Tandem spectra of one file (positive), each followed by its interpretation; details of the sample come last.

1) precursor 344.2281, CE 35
• 59.9918 (19)
• 61.9680 (21)
• 70.0654 (21)
• 72.0492 (18)
• 89.0602 (100) [C4H9O2+]
• 133.0863 (52) [C6H13O3+]
• 196.8094 (22)
• 241.8721 (21)
• 282.2155 (22)
• 317.1284 (21)
• 327.2027 (35) [C14H31O8+ (loss of NH3)]
ID: Ion formula C14H34NO8+; adduct and structure open. Likely class: Organooxygen compounds. Estimated probability 0.92. Elutes at 398 s.

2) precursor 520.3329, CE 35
• 62.0142 (14)
• 89.0602 (100) [C4H9O2+]
• 120.0810 (20)
• 130.0257 (16)
• 133.0864 (60) [C6H13O3+]
• 135.9405 (17)
• 177.1129 (22) [C8H17O4+]
• 205.8328 (15)
• 492.1081 (19)
• 503.3072 (34) [C22H47O12+ (loss of NH3)]
ID: Ion formula C22H50NO12+; adduct and structure open. Likely class: Organooxygen compounds. Estimated probability 0.98. Elutes at 461 s.

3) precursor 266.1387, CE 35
• 80.9482 (12)
• 105.0700 (9) [C8H9+]
• 131.0859 (10) [C10H11+]
• 157.1017 (7) [C12H13+]
• 159.1176 (41) [C12H15+]
• 161.0603 (100) [C10H9O2+]
• 181.1576 (7)
• 203.1072 (29) [C13H15O2+ (loss of CH5NO2)]
• 246.7774 (6)
• 249.1129 (9) [C14H17O4+ (loss of NH3)]
ID: Ion formula C14H20NO4+; adduct and structure open. Estimated probability 1.00. Elutes at 529 s.

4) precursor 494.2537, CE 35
• 80.0500 (100) [C5H6N+]
• 107.0859 (2)
• 119.0861 (31) [C9H11+]
• 135.0810 (6) [C9H11O+]
• 200.2014 (2)
• 281.1390 (1)
• 415.2134 (4)
• 437.1962 (3)
ID: The ion is best explained as C29H36NO6+. Elutes at 581 s.

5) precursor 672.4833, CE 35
• 57.0702 (1)
• 62.0602 (2)
• 71.0858 (1)
• 240.2701 (2)
• 258.2802 (100) [C16H36NO+]
ID: Level 4: C40H65NO7 | [M+H]+. Elutes at 592 s.

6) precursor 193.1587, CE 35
• 55.0546 (16) [C4H7+]
• 57.0702 (10) [C4H9+]
• 59.0495 (48) [C3H7O+]
• 67.0546 (45) [C5H7+]
• 69.0703 (24) [C5H9+]
• 79.0548 (16) [C6H7+]
• 81.0338 (8)
• 81.0703 (32) [C6H9+]
• 83.0860 (30) [C6H11+]
• 91.0547 (21) [C7H7+]
• 93.0704 (30) [C7H9+]
• 95.0497 (17) [C6H7O+ (loss of C7H14)]
• 95.0860 (52) [C7H11+ (loss of C6H10O)]
• 105.0704 (21) [C8H9+ (loss of C5H12O)]
• 107.0860 (51) [C8H11+ (loss of C5H10O)]
• 109.0654 (14) [C7H9O+ (loss of C6H12)]
• 109.1017 (51) [C8H13+ (loss of C5H8O)]
• 117.0701 (5)
• 119.0861 (31) [C9H11+ (loss of C4H10O)]
• 121.1016 (8) [C9H13+ (loss of C4H8O)]
• 123.0810 (19) [C8H11O+ (loss of C5H10)]
• 123.1173 (7) [C9H15+ (loss of C4H6O)]
• 133.1017 (18) [C10H13+ (loss of C3H8O)]
• 135.0809 (5) [C9H11O+ (loss of C4H10)]
• 135.1174 (25) [C10H15+ (loss of C3H6O)]
• 137.0967 (100) [C9H13O+ (loss of C4H8)]
• 175.1489 (15) [C13H19+ (loss of H2O)]
• 193.1594 (92) [C13H21O+ (precursor)]
ID: Level 3: related to the [M+H-H2O]+ ion of 2-Methyl-6-methylidene-9-propan-2-yl-11-oxatricyclo[6.2.1.01,5]undecan-8-ol, C=C1CC2(O)OC3(CC2C(C)C)C(C)CCC13, with -C2H2 (-26.0157 Da). Ion formula C13H21O+. The link is tentative. Elutes at 604 s.

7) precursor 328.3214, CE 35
• 57.0702 (6) [C4H9+]
• 58.0654 (6) [C3H8N+]
• 86.0603 (11) [C4H8NO+]
• 98.9845 (8)
• 100.0763 (16) [C5H10NO+]
• 190.1510 (3)
• 211.9081 (3)
• 236.7862 (3)
• 254.0783 (3)
• 262.8616 (2)
• 310.3118 (100) [C20H40NO+ (loss of H2O)]
• 328.3226 (28) [C20H42NO2+ (precursor)]
ID: Likely formula C20H41NO2 ([M+H]+, ion C20H42NO2+). Estimated probability 0.86. Elutes at 610 s.

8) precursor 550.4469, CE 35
• 57.0703 (4) [C4H9+]
• 67.0546 (3) [C5H7+]
• 69.0703 (4) [C5H9+]
• 70.0656 (4) [C4H8N+]
• 71.0860 (4) [C5H11+]
• 81.0703 (5) [C6H9+]
• 83.0860 (3) [C6H11+]
• 85.0288 (3) [C4H5O2+]
• 85.1017 (2)
• 88.0762 (8) [C4H10NO+]
• 93.0704 (2)
• 95.0860 (5) [C7H11+]
• 97.1016 (2) [C7H13+]
• 99.0445 (4) [C5H7O2+]
• 102.0919 (5) [C5H12NO+]
• 109.1018 (2) [C8H13+]
• 121.1017 (2)
• 123.1173 (1)
• 128.0473 (3)
• 135.1176 (2)
• 175.1125 (2) [C12H15O+]
• 209.0815 (2)
• 221.1183 (2)
• 256.2645 (57) [C16H34NO+]
• 265.1444 (4) [C15H21O4+]
• 321.2073 (11) [C19H29O4+]
• 532.4388 (3) [C33H58NO4+ (loss of H2O)]
• 550.4488 (100) [C33H60NO5+ (precursor)]
ID: Tentative composition C33H60NO5+. Estimated probability 0.54. Elutes at 612 s.

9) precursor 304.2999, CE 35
• 57.0702 (4) [C4H9+]
• 69.0703 (4) [C5H9+]
• 71.0860 (2) [C5H11+]
• 75.0265 (2)
• 80.0499 (46) [C5H6N+]
• 85.1014 (1)
• 91.0545 (1)
• 93.0369 (1)
• 111.1174 (5) [C8H15+]
• 117.0732 (2)
• 199.1697 (1)
• 212.2379 (1)
• 304.3011 (100) [C21H38N+ (precursor)]
ID: Ion formula C21H38N+; adduct and structure open. Likely class: Pyridines and derivatives. Estimated probability 1.00. Elutes at 613 s.

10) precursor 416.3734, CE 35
• 70.0654 (22) [C4H8N+]
• 88.0760 (20) [C4H10NO+]
• 89.0600 (23)
• 114.0919 (14) [C6H12NO+]
• 132.1026 (70) [C6H14NO2+]
• 133.0861 (8)
• 150.1132 (17) [C6H16NO3+]
• 151.0969 (13) [C6H15O4+]
• 161.8335 (9)
• 172.8248 (8)
• 237.0798 (8)
• 251.7872 (9)
• 311.2952 (56) [C20H39O2+]
• 319.2862 (19) [C18H39O4+ (loss of C6H11N)]
• 354.8792 (8)
• 416.3750 (100) [C24H50NO4+ (precursor)]
ID: Likely formula C24H49NO4 ([M+H]+, ion C24H50NO4+). Likely class: Fatty Acyls. Estimated probability 0.94. Elutes at 638 s.
Possible structures for C24H49NO4 [M+H]+ (probability): CCCCCCCCCCCCCCCCCC(=O)OCCN(CCO)CCO: 0.46; other: 0.54

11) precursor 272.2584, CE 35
• 54.9219 (19)
• 57.0701 (41) [C4H9+]
• 62.0605 (100) [C2H8NO+]
• 71.9203 (18)
• 77.9128 (17)
• 78.1007 (18)
• 88.0625 (23)
• 159.8796 (19)
• 254.2489 (24) [C16H32NO+ (loss of H2O)]
ID: Level 3: NAE 14:0 | C16H33NO2 | [M+H]+. The spectrum gives chain length, not branching or attachment site. Elutes at 645 s.

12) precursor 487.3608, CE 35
• 149.9923 (1)
• 305.1588 (1) [C12H26NaO7+]
• 487.3629 (100) [C25H52NaO7+ (precursor)]
ID: Likely formula C25H52O7 ([M+Na]+, ion C25H52NaO7+). Likely class: Organooxygen compounds. Another ion of the same compound would help confirm this. Estimated probability 0.92. Elutes at 681 s.

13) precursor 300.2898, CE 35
• 57.0703 (14) [C4H9+]
• 62.0605 (100) [C2H8NO+]
• 71.0860 (8) [C5H11+]
• 81.0702 (5) [C6H9+]
• 85.1016 (2) [C6H13+]
• 95.0858 (5) [C7H11+]
• 109.1017 (2) [C8H13+]
• 133.1197 (2)
• 138.0636 (2)
• 166.9817 (2)
• 172.9879 (2)
• 225.9788 (2)
• 269.9213 (2)
• 282.2803 (5) [C18H36NO+ (loss of H2O)]
• 283.2644 (12) [C18H35O2+ (loss of NH3)]
• 300.2916 (12) [C18H38NO2+ (precursor)]
ID: Neutral formula C18H37NO2 ([M+H]+); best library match Palmitoylethanolamide, SMILES CCCCCCCCCCCCCCCC(=O)NCCO. Shorthand NAE 16:0. Branching and double-bond position are not determined by this spectrum. Compound class: Organic acids and derivatives > Carboximidic acids and derivatives. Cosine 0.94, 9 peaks. Elutes at 682 s.

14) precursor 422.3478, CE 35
• 57.0339 (27) [C3H5O+]
• 57.0703 (20) [C4H9+]
• 58.0655 (6)
• 62.8862 (4)
• 67.0547 (6) [C5H7+]
• 69.0702 (7) [C5H9+]
• 71.0860 (28) [C5H11+]
• 75.0445 (24) [C3H7O2+]
• 81.0702 (13) [C6H9+]
• 83.0858 (7) [C6H11+]
• 85.1015 (16) [C6H13+]
• 95.0859 (16) [C7H11+]
• 109.1016 (10) [C8H13+]
• 131.0705 (15) [C6H11O3+]
• 149.9738 (6)
• 149.9843 (5)
• 150.0016 (4)
• 169.9782 (5)
• 239.2379 (13)
• 261.0441 (5)
• 313.2751 (58) [C19H37O3+]
• 387.3121 (100) [C22H43O5+ (loss of H2O + NH3)]
ID: Likely formula C22H44O6 ([M+NH4]+, ion C22H48NO6+). Likely class: Glycerolipids. Estimated probability 0.94. Elutes at 690 s.
Possible structures for C22H44O6 [M+NH4]+ (probability): [3-(2,3-dihydroxypropoxy)-2-hydroxypropyl] hexadecanoate, CCCCCCCCCCCCCCCC(=O)OCC(O)COCC(O)CO: 0.30; CCCCCCCCCCCCCCCC(=O)OC(CO)COCC(O)CO (in silico): 0.04; CC(C)CCCCCCCCCCCCC(=O)OCC(O)COCC(O)CO: 0.03; [2-(2,3-dihydroxypropoxy)-3-hydroxypropyl] hexadecanoate, CCCCCCCCCCCCCCCC(=O)OCC(CO)OCC(O)CO: 0.03; other: 0.60

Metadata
Organism or sample type: Vibrio cholerae
MS platform: Thermo Fusion Orbitrap
Study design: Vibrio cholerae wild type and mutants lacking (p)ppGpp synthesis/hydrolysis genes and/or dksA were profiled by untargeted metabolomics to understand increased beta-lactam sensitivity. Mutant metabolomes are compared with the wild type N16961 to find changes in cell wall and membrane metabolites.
Method: rp pos
Strain: N16961 background
Material: bacterial cells
Title: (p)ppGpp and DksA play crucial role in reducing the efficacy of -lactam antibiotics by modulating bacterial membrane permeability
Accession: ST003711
